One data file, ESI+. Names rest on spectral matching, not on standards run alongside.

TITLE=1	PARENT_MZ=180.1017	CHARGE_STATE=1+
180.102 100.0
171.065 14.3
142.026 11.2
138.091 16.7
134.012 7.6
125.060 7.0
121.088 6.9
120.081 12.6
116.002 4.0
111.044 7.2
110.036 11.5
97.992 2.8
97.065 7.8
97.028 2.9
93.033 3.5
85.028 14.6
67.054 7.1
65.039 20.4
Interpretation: Composition C10H14NO2+; not identified further. Retention 203 s.
Peak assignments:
180.102 C10H14NO2+ precursor
138.091 C8H12NO+ (loss of C2H2O)
125.060 C7H9O2+ (loss of C3H5N)
121.088 C8H11N+•
120.081 C8H10N+ (loss of C2H4O2)
111.044 C6H7O2+ (loss of C4H7N)
110.036 C6H6O2+•
97.065 C6H9O+ (loss of C4H5NO)
97.028 C5H5O2+ (loss of C5H9N)
93.033 C6H5O+ (loss of C4H9NO)
85.028 C4H5O2+ (loss of C6H9N)
67.054 C5H7+ (loss of C5H7NO2)
65.039 C5H5+ (loss of C5H9NO2)

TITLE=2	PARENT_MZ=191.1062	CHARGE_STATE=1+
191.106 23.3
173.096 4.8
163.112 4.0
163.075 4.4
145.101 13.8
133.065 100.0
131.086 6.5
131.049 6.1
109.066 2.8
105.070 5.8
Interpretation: Composition C12H15O2+; not identified further. Retention 204 s.
Peak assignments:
191.106 C12H15O2+ precursor
173.096 C12H13O+ (loss of H2O)
163.112 C11H15O+ (loss of CO)
163.075 C10H11O2+ (loss of C2H4)
145.101 C11H13+ (loss of CH2O2)
133.065 C9H9O+ (loss of C3H6O)
131.086 C10H11+ (loss of C2H4O2)
131.049 C9H7O+ (loss of C3H8O)
105.070 C8H9+ (loss of C4H6O2)

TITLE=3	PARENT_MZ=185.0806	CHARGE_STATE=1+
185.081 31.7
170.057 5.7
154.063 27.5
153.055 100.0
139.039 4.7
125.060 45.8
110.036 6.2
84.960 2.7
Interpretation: [M+H]+ of 3,4,5-Trimethoxyphenol (C9H12O4); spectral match. COc1cc(O)cc(OC)c1OC. Belongs to Benzenoids / Phenols. Retention 205 s.
Peak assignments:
185.081 C9H13O4+ precursor
154.063 C8H10O3+•
153.055 C8H9O3+ (loss of CH4O)
139.039 C7H7O3+ (loss of C2H6O)
125.060 C7H9O2+ (loss of C2H4O2)

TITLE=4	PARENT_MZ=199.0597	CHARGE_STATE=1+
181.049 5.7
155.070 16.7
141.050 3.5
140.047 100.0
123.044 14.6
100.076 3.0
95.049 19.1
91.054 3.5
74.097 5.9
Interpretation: [M+H]+ of Syringic acid (C9H10O5); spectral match. COc1cc(C(=O)O)cc(OC)c1O. Class: Benzene and substituted derivatives. Retention 205 s.
Peak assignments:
181.049 C9H9O4+ (loss of H2O)
155.070 C8H11O3+ (loss of CO2)
140.047 C7H8O3+•
123.044 C7H7O2+ (loss of C2H4O3)
95.049 C6H7O+ (loss of C3H4O4)

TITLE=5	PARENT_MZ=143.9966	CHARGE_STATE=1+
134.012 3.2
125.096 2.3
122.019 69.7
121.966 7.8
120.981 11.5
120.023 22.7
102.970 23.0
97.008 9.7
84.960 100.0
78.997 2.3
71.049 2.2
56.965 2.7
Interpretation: Not annotated. Retention 209 s.

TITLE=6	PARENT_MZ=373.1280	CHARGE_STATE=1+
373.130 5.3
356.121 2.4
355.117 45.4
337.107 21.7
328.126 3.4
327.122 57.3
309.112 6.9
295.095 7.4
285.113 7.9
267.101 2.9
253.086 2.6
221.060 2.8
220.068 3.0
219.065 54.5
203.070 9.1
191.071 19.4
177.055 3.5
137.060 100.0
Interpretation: Composition C20H21O7+; not identified further. Retention 209 s.
Peak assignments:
373.130 C20H21O7+ precursor
355.117 C20H19O6+ (loss of H2O)
337.107 C20H17O5+ (loss of 2 H2O)
327.122 C19H19O5+ (loss of CH2O2)
309.112 C19H17O4+ (loss of CH2O2 + H2O)
285.113 C17H17O4+ (loss of C3H4O3)
219.065 C12H11O4+ (loss of C8H10O3)
203.070 C12H11O3+ (loss of C8H10O4)
191.071 C11H11O3+ (loss of C9H10O4)
137.060 C8H9O2+

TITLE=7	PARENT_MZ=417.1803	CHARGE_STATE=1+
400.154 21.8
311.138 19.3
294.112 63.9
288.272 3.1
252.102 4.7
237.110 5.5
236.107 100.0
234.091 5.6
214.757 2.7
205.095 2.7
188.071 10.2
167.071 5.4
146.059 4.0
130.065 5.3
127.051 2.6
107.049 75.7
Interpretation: Best ion formula, uncertain: C25H25N2O4+. Retention 210 s.
Peak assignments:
400.154 C25H22NO4+ (loss of NH3)
311.138 C18H19N2O3+ (loss of C7H6O)
294.112 C18H16NO3+ (loss of C7H9NO)
252.102 C16H14NO2+ (loss of C9H11NO2)
236.107 C16H14NO+ (loss of C9H11NO3)
234.091 C16H12NO+ (loss of C9H13NO3)
188.071 C11H10NO2+
167.071 C9H11O3+
130.065 C9H8N+
107.049 C7H7O+

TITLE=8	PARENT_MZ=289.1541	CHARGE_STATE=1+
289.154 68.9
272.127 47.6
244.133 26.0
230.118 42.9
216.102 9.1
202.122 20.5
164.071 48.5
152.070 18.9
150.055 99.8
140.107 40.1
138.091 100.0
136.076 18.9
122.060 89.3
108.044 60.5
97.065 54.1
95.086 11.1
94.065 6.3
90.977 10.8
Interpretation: Composition C16H21N2O3+; not identified further. Retention 210 s.
Peak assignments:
289.154 C16H21N2O3+ precursor
244.133 C15H18NO2+ (loss of CH3NO)
230.118 C14H16NO2+ (loss of C2H5NO)
216.102 C13H14NO2+ (loss of C3H7NO)
202.122 C13H16NO+ (loss of C3H5NO2)
164.071 C9H10NO2+ (loss of C7H11NO)
152.070 C8H10NO2+ (loss of C8H11NO)
150.055 C8H8NO2+ (loss of C8H13NO)
140.107 C8H14NO+ (loss of C8H7NO2)
138.091 C8H12NO+ (loss of C8H9NO2)
136.076 C8H10NO+ (loss of C8H11NO2)
122.060 C7H8NO+ (loss of C9H13NO2)
108.044 C6H6NO+ (loss of C10H15NO2)
97.065 C6H9O+ (loss of C10H12N2O2)
95.086 C7H11+ (loss of C9H10N2O3)
94.065 C6H8N+ (loss of C10H13NO3)

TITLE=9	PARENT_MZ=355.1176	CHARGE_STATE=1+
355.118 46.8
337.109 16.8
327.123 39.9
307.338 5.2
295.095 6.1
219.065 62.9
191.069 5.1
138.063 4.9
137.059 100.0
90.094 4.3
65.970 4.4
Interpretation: Composition C20H19O6+; not identified further. Retention 210 s.
Peak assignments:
355.118 C20H19O6+ precursor
327.123 C19H19O5+ (loss of CO)
219.065 C12H11O4+ (loss of C8H8O2)
191.069 C11H11O3+ (loss of C9H8O3)
137.059 C8H9O2+

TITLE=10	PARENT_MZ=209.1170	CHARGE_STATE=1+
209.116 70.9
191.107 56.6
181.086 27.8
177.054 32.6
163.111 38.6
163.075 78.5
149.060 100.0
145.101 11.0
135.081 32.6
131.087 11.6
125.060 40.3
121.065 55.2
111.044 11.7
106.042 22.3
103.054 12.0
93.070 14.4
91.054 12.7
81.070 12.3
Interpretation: Composition C12H17O3+; not identified further. Retention 211 s.
Peak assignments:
209.116 C12H17O3+ precursor
191.107 C12H15O2+ (loss of H2O)
181.086 C10H13O3+ (loss of C2H4)
163.111 C11H15O+ (loss of CH2O2)
163.075 C10H11O2+ (loss of C2H6O)
149.060 C9H9O2+ (loss of C3H8O)
145.101 C11H13+ (loss of CH2O2 + H2O)
135.081 C9H11O+ (loss of C3H6O2)
125.060 C7H9O2+ (loss of C5H8O)
121.065 C8H9O+ (loss of C4H8O2)
111.044 C6H7O2+ (loss of C6H10O)
106.042 C7H6O+•
103.054 C8H7+ (loss of C4H10O3)
93.070 C7H9+ (loss of C5H8O3)
91.054 C7H7+ (loss of C5H10O3)
81.070 C6H9+ (loss of C6H8O3)

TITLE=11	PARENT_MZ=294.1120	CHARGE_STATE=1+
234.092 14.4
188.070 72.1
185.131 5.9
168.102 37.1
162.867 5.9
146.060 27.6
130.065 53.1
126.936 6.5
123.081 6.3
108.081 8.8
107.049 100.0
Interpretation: Composition C18H16NO3+; not identified further. Retention 214 s.
Peak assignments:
234.092 C16H12NO+ (loss of C2H4O2)
188.070 C11H10NO2+ (loss of C7H6O)
146.060 C9H8NO+ (loss of C9H8O2)
130.065 C9H8N+ (loss of C9H8O3)
123.081 C8H11O+ (loss of C10H5NO2)
108.081 C7H10N+ (loss of C11H6O3)
107.049 C7H7O+ (loss of C11H9NO2)

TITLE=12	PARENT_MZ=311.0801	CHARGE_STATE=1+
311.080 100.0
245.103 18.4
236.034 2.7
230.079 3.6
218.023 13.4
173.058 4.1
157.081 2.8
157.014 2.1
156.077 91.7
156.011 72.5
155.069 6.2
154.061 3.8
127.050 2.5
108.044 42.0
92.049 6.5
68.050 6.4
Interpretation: Level 2: Sulfadimethoxine | C12H14N4O4S | [M+H]+ | COc1cc(NS(=O)(=O)c2ccc(N)cc2)nc(OC)n1 Ambiguous: Sulfadoxine (COc1ncnc(NS(=O)(=O)c2ccc(N)cc2)c1OC) fits too. (Benzene and substituted derivatives). Retention 219 s.
Peak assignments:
311.080 C12H15N4O4S+ precursor
245.103 C12H13N4O2+ (loss of H2O2S)
218.023 C6H8N3O4S+ (loss of C6H7N)
156.077 C6H10N3O2+ (loss of C6H5NO2S)
156.011 C6H6NO2S+ (loss of C6H9N3O2)
154.061 C6H8N3O2+ (loss of C6H7NO2S)
127.050 C5H7N2O2+ (loss of C7H8N2O2S)
108.044 C6H6NO+
92.049 C6H6N+

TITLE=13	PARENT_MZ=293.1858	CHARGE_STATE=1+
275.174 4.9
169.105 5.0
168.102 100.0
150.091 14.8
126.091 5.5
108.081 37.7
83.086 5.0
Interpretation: Composition C16H25N2O3+; not identified further. Retention 219 s.
Peak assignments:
275.174 C16H23N2O2+ (loss of H2O)
168.102 C9H14NO2+ (loss of C7H11NO)
150.091 C9H12NO+ (loss of C7H13NO2)
126.091 C7H12NO+ (loss of C9H13NO2)
108.081 C7H10N+ (loss of C9H15NO3)
83.086 C6H11+

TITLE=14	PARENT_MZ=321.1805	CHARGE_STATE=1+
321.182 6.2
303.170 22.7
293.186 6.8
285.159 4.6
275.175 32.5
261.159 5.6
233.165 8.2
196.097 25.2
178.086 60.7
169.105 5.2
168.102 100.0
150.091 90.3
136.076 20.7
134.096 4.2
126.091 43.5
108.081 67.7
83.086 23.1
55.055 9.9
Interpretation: C17H25N2O4+; most likely C17H24N2O4 as [M+H]+. No structure assigned. Retention 219 s.
Peak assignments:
321.182 C17H25N2O4+ precursor
303.170 C17H23N2O3+ (loss of H2O)
293.186 C16H25N2O3+ (loss of CO)
285.159 C17H21N2O2+ (loss of 2 H2O)
275.175 C16H23N2O2+ (loss of CH2O2)
261.159 C15H21N2O2+ (loss of C2H4O2)
233.165 C14H21N2O+ (loss of C3H4O3)
196.097 C10H14NO3+ (loss of C7H11NO)
178.086 C10H12NO2+ (loss of C7H13NO2)
168.102 C9H14NO2+ (loss of C8H11NO2)
150.091 C9H12NO+ (loss of C8H13NO3)
136.076 C8H10NO+ (loss of C9H15NO3)
134.096 C9H12N+ (loss of C8H13NO4)
126.091 C7H12NO+ (loss of C10H13NO3)
108.081 C7H10N+
83.086 C6H11+
55.055 C4H7+

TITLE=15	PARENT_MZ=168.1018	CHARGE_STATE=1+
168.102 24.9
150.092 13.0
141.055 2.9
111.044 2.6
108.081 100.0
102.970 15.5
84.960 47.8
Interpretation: C9H14NO2+; most likely C9H13NO2 as [M+H]+. No structure assigned. Retention 220 s.
Peak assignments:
168.102 C9H14NO2+ precursor
150.092 C9H12NO+ (loss of H2O)
108.081 C7H10N+ (loss of C2H4O2)

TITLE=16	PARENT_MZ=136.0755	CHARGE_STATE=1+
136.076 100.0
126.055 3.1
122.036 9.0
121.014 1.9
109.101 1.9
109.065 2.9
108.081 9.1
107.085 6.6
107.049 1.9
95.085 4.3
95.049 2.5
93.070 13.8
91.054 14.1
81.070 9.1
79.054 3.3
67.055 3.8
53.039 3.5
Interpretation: Composition C8H10NO+; not identified further. Retention 221 s.
Peak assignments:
136.076 C8H10NO+ precursor
109.065 C7H9O+ (loss of HCN)
108.081 C7H10N+ (loss of CO)
107.049 C7H7O+ (loss of CH3N)
95.049 C6H7O+ (loss of C2H3N)
93.070 C7H9+ (loss of HNCO)
91.054 C7H7+ (loss of CH3NO)
81.070 C6H9+ (loss of C2HNO)
79.054 C6H7+ (loss of C2H3NO)
67.055 C5H7+ (loss of C3H3NO)
53.039 C4H5+ (loss of C4H5NO)

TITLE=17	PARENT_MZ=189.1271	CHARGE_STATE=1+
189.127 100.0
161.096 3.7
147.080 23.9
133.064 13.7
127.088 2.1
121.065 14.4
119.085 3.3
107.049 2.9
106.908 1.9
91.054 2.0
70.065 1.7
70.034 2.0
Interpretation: Composition C13H17O+; not identified further. Retention 228 s.
Peak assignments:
189.127 C13H17O+ precursor
161.096 C11H13O+ (loss of C2H4)
147.080 C10H11O+ (loss of C3H6)
133.064 C9H9O+ (loss of C4H8)
121.065 C8H9O+ (loss of C5H8)
119.085 C9H11+ (loss of C4H6O)
107.049 C7H7O+ (loss of C6H10)
91.054 C7H7+ (loss of C6H10O)

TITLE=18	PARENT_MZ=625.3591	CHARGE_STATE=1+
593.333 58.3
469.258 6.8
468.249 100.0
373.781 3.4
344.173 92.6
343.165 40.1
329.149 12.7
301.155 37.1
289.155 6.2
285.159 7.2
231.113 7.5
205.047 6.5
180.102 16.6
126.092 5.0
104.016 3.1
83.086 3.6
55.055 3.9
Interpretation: C34H49N4O7+; most likely C34H48N4O7 as [M+H]+. No structure assigned. Likely class: Tetrapyrroles and derivatives. Retention 229 s.
Peak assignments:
593.333 C33H45N4O6+ (loss of CH4O)
469.258 C28H37O6+ (loss of C6H12N4O)
468.249 C26H34N3O5+ (loss of C8H15NO2)
344.173 C19H24N2O4+•
343.165 C19H23N2O4+
329.149 C18H21N2O4+
301.155 C17H21N2O3+
289.155 C16H21N2O3+
285.159 C17H21N2O2+
231.113 C13H15N2O2+
180.102 C10H14NO2+
126.092 C7H12NO+

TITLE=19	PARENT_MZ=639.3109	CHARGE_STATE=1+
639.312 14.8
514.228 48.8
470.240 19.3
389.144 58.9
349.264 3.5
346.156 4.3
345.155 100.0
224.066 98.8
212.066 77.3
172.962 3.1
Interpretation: Not annotated. Retention 231 s.

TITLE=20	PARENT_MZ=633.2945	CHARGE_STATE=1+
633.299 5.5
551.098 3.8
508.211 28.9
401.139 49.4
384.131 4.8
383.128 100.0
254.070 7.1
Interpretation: No confident match or formula. Retention 231 s.

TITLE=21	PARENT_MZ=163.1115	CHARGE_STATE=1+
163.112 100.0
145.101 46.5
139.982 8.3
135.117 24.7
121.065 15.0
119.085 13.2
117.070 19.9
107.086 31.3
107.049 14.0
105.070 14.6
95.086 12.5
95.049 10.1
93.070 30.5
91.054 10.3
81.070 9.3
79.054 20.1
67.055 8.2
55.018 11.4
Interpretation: Composition C11H15O+; not identified further. Retention 233 s.
Peak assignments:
163.112 C11H15O+ precursor
145.101 C11H13+ (loss of H2O)
135.117 C10H15+ (loss of CO)
121.065 C8H9O+ (loss of C3H6)
119.085 C9H11+ (loss of C2H4O)
117.070 C9H9+ (loss of C2H6O)
107.086 C8H11+ (loss of C3H4O)
107.049 C7H7O+ (loss of C4H8)
105.070 C8H9+ (loss of C3H6O)
95.086 C7H11+ (loss of C4H4O)
95.049 C6H7O+ (loss of C5H8)
93.070 C7H9+ (loss of C4H6O)
91.054 C7H7+ (loss of C4H8O)
81.070 C6H9+ (loss of C5H6O)
79.054 C6H7+ (loss of C5H8O)
67.055 C5H7+ (loss of C6H8O)
55.018 C3H3O+ (loss of C8H12)

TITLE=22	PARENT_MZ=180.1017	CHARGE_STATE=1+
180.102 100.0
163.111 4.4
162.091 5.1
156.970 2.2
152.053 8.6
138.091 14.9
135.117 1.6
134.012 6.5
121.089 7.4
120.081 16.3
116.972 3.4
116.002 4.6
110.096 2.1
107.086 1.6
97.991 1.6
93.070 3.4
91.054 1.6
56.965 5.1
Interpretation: Composition C10H14NO2+; not identified further. Retention 234 s.
Peak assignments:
180.102 C10H14NO2+ precursor
162.091 C10H12NO+ (loss of H2O)
138.091 C8H12NO+ (loss of C2H2O)
121.089 C8H11N+•
120.081 C8H10N+ (loss of C2H4O2)
110.096 C7H12N+ (loss of C3H2O2)
107.086 C8H11+ (loss of C2H3NO2)
93.070 C7H9+ (loss of C3H5NO2)
91.054 C7H7+ (loss of C3H7NO2)

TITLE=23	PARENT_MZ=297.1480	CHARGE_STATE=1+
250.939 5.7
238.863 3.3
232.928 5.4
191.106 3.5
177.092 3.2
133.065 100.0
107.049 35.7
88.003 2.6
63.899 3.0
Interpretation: Composition C19H21O3+; not identified further. Retention 235 s.
Ranked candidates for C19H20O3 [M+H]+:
13% 1,7-bis(4-hydroxyphenyl)-6-hepten-3-one, O=C(CCC=Cc1ccc(O)cc1)CCc1ccc(O)cc1
87% none of these
Peak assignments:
133.065 C9H9O+ (loss of C10H12O2)
107.049 C7H7O+ (loss of C12H14O2)

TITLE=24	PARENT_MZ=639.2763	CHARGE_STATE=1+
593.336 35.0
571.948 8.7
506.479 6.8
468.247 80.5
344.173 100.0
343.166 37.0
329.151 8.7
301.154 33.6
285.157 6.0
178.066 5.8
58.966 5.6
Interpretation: Unassigned. Retention 237 s.

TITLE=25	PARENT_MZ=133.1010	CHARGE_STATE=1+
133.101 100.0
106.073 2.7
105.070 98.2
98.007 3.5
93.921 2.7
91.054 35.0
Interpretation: Composition C10H13+; not identified further. Retention 240 s.
Peak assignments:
133.101 C10H13+ precursor
105.070 C8H9+ (loss of C2H4)
91.054 C7H7+ (loss of C3H6)

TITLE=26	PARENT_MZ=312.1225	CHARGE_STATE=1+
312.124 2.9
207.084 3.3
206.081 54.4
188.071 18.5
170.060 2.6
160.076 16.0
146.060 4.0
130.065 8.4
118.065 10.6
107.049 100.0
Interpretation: Composition C18H18NO4+; not identified further. Likely class: Indoles and derivatives. Retention 246 s.
Peak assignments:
312.124 C18H18NO4+ precursor
206.081 C11H12NO3+ (loss of C7H6O)
188.071 C11H10NO2+ (loss of C7H8O2)
160.076 C10H10NO+ (loss of C8H8O3)
130.065 C9H8N+ (loss of C9H10O4)
118.065 C8H8N+ (loss of C10H10O4)
107.049 C7H7O+

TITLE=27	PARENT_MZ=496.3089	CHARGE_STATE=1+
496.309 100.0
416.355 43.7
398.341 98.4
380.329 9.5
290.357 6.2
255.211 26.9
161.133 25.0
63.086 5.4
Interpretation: C27H46NO5S+; most likely C27H45NO5S as [M+H]+. No structure assigned. Likely class: Steroids and steroid derivatives. Retention 248 s.
Ranked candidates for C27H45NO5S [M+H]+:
13% CC1CCC2(NC1)OC1CC3C4CCC5CC(OS(=O)(=O)O)CCC5(C)C4CCC3(C)C1C2C (in silico)
87% none of these
Peak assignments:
496.309 C27H46NO5S+ precursor
398.341 C27H44NO+ (loss of H2O4S)
255.211 C19H27+
161.133 C12H17+

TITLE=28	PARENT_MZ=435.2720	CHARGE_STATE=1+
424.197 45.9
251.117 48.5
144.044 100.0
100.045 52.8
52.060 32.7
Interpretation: Unknown. Retention 254 s.

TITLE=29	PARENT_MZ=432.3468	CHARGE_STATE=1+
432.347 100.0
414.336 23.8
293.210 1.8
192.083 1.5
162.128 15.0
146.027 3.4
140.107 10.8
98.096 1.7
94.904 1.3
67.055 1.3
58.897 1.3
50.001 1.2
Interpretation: C27H46NO3+; most likely C27H45NO3 as [M+H]+. No structure assigned. Likely class: Steroids and steroid derivatives. Retention 256 s.
Ranked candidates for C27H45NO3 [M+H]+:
38% Peimine, CC1CCC2N(C1)CC1C3CC4C(CC(O)C5CC(O)CCC54C)C3CCC1C2(C)O
4% CC1CCC2C(C)C3CC(O)C4C(CC5C4CC(O)C4CC(O)CCC45C)C3CN2C1
3% CC1CCC(C(C)(O)C2C(O)CC3C4CCC5CC(O)CCC5(C)C4CCC32C)=NC1 (in silico)
55% none of these
Peak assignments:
432.347 C27H46NO3+ precursor
414.336 C27H44NO2+ (loss of H2O)
162.128 C11H16N+
140.107 C8H14NO+
98.096 C6H12N+
67.055 C5H7+

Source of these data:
Sample origin: Homo sapiens
Mass spectrometer: Q Exactive
Method: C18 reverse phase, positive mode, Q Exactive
Extract: ethanol-water (9:1)
Time: visit 2
Treatment: sleep restriction/sleep loss
Material: stool
Project: ONR Primary - Stool
MassIVE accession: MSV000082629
